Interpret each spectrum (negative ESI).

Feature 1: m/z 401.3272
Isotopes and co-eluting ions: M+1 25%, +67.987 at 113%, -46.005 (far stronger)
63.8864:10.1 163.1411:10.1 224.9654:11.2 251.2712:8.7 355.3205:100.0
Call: The ion is C23H45O5-. It comes off at 593 s. Collision energy 21.5.
Peaks: 355.3205 C22H43O3- (loss of CH2O2)

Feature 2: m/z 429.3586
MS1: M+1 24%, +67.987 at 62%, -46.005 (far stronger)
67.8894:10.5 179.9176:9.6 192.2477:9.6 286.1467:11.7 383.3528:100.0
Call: The ion is C25H49O5-. It comes off at 722 s. Collision energy 21.5.
Peaks: 383.3528 C24H47O3- (loss of CH2O2)

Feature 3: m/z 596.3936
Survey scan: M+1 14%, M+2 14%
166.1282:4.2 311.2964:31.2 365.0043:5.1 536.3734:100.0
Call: The ion is C29H59NO9P-. It comes off at 381 s. Collision energy 21.5.
Peaks: 536.3734 C27H55NO7P- (loss of C2H4O2)

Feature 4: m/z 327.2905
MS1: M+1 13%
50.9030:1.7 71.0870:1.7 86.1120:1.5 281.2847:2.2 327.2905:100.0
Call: The ion is C20H39O3-. It comes off at 477 s. Collision energy 21.5.
Peaks: 71.0870 C5H11- | 281.2847 C19H37O- (loss of CH2O2) | 327.2905 C20H39O3- (precursor)

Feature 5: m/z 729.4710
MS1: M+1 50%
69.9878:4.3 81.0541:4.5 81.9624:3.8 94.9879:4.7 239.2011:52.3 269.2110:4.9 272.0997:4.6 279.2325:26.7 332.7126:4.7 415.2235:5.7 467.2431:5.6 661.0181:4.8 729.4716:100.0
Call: Ion C39H70O10P-, likely [M-H]- of C39H71O10P; structure open. Class: Glycerophospholipids. It comes off at 627 s. Collision energy 21.5.
Peaks: 239.2011 C15H27O2- | 269.2110 C16H29O3- | 279.2325 C18H31O2- | 729.4716 C39H70O10P- (precursor)

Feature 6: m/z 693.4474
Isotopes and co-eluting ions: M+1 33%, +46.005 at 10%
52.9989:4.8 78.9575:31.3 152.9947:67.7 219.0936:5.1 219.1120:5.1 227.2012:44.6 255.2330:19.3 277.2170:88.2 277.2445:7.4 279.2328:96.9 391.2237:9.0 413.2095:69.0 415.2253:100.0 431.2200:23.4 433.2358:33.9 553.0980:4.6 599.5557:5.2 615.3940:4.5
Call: Ion C39H66O8P-, likely [M-H]- of C39H67O8P; structure open. It comes off at 684 s. Collision energy 21.5.
Peaks: 152.9947 C3H6O5P- | 227.2012 C14H27O2- | 255.2330 C16H31O2- | 277.2170 C18H29O2- | 279.2328 C18H31O2- | 413.2095 C21H34O6P- | 415.2253 C21H36O6P- | 431.2200 C21H36O7P- | 433.2358 C21H38O7P-

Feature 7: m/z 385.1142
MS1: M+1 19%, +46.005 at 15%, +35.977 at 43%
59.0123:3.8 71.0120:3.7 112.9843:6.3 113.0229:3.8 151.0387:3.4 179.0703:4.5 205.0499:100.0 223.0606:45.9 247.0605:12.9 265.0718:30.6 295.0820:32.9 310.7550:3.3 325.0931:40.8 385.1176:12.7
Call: The ion is C17H21O10-. It comes off at 57 s. Collision energy 21.5.
Peaks: 179.0703 C10H11O3- | 205.0499 C11H9O4- | 223.0606 C11H11O5- | 247.0605 C13H11O5- | 265.0718 C13H13O6- | 295.0820 C14H15O7- (loss of C3H6O3) | 325.0931 C15H17O8- (loss of C2H4O2) | 385.1176 C17H21O10- (precursor)

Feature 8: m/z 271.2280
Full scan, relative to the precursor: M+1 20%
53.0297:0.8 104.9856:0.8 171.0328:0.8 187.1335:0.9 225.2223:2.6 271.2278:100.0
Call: The ion is C16H31O3-. It comes off at 231 s. Collision energy 21.5.
Peaks: 187.1335 C10H19O3- (loss of C6H12) | 225.2223 C15H29O- (loss of CH2O2) | 271.2278 C16H31O3- (precursor)

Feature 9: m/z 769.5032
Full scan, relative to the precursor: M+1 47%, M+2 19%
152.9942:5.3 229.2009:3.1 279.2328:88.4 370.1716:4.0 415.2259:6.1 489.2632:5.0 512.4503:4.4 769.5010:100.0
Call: Ion C42H74O10P-, likely [M-H]- of C42H75O10P; structure open. It comes off at 653 s. Collision energy 21.5.
Peaks: 279.2328 C18H31O2- | 415.2259 C21H36O6P- | 489.2632 C24H42O8P- | 769.5010 C42H74O10P- (precursor)

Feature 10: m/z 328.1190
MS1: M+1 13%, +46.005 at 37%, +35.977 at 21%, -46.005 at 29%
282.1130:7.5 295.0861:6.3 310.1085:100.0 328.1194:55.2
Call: The ion is C18H18NO5-. It comes off at 57 s. Collision energy 21.5.
Peaks: 282.1130 C17H16NO3- (loss of CH2O2) | 310.1085 C18H16NO4- (loss of H2O) | 328.1194 C18H18NO5- (precursor)

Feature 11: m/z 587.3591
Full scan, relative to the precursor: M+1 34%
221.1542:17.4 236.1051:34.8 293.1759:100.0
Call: Best ion formula, uncertain: C34H51O8-. It comes off at 68 s. Collision energy 21.5.
Peaks: 221.1542 C14H21O2- | 236.1051 C13H16O4-• | 293.1759 C17H25O4-

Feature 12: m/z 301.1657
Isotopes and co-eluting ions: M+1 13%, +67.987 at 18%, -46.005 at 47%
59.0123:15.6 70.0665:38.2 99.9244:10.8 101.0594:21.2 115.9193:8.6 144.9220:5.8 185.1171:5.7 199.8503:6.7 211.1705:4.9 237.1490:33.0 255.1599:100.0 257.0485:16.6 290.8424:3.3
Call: The ion is C15H25O6-. Another ion of the same compound would help confirm this. It comes off at 84 s. Collision energy 21.5.
Peaks: 211.1705 C13H23O2- (loss of C2H2O4) | 237.1490 C14H21O3- (loss of CH2O2 + H2O) | 255.1599 C14H23O4- (loss of CH2O2)

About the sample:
Organism: Solanum lycopersicum
Acquired on: Thermo Q Exactive Plus Orbitrap
Material: roots
Strain: Moneymaker
Extract: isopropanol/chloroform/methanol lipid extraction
Method: C30 reversed phase, negative mode
Treatment: hypoxia (48 h waterlogging)
Run details: chromatography: Reversed phase; Thermo Accucore C30 (150 x 2.1mm,2.6um)
Dataset: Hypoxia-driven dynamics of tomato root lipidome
